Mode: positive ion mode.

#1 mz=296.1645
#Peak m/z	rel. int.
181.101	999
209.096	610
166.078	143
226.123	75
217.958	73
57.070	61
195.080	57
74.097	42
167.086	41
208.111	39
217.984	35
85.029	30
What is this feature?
Ion formula C19H22NO2+; adduct and structure open. Confidence 1.00. RT 548 s.
Assigned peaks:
57.070 = C4H9+
74.097 = C4H12N+
166.078 = C13H10+•
167.086 = C13H11+
181.101 = C14H13+
209.096 = C15H13O+ (C4H9NO lost)
226.123 = C15H16NO+ (C4H6O lost)

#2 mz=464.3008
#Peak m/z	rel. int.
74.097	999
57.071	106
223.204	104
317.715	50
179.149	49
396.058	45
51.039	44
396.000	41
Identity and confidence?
Ion formula C26H42NO6+; adduct and structure open. Confidence 0.96. RT 549 s.
Assigned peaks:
57.071 = C4H9+

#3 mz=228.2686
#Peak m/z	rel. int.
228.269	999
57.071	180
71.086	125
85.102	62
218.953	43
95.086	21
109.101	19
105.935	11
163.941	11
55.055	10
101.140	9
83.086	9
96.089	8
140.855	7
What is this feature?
Ion formula C15H34N+; adduct and structure open. Likely class: Organonitrogen compounds. Confidence 1.00. RT 554 s.
Assigned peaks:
55.055 = C4H7+
57.071 = C4H9+
71.086 = C5H11+
83.086 = C6H11+
85.102 = C6H13+
228.269 = C15H34N+ (precursor)

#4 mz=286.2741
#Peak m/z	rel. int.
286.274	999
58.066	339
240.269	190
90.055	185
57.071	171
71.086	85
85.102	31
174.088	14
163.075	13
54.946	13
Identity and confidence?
Ion C17H36NO2+, likely [M+H]+ of C17H35NO2; structure open. Likely class: Carboxylic acids and derivatives. Confidence 0.98. RT 556 s.
Assigned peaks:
57.071 = C4H9+
58.066 = C3H8N+
71.086 = C5H11+
85.102 = C6H13+
90.055 = C3H8NO2+
240.269 = C16H34N+ (CH2O2 lost)
286.274 = C17H36NO2+ (precursor)

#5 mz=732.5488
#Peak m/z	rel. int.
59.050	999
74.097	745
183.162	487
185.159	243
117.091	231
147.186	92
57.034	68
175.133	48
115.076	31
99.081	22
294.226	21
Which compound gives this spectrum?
Ion formula C36H78NO13+; adduct and structure open. Likely class: Organooxygen compounds. Confidence 0.96. RT 561 s.
Assigned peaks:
57.034 = C3H5O+
59.050 = C3H7O+
117.091 = C6H13O2+
175.133 = C9H19O3+

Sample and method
Source given for the study: environmental samples
MS platform: Q Exactive
Preparation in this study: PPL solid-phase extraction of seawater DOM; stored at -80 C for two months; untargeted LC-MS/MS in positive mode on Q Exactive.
Method: LC-MS/MS positive mode, Q Exactive
Material: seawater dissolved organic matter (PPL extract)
Setting: CTD cast seawater
Project: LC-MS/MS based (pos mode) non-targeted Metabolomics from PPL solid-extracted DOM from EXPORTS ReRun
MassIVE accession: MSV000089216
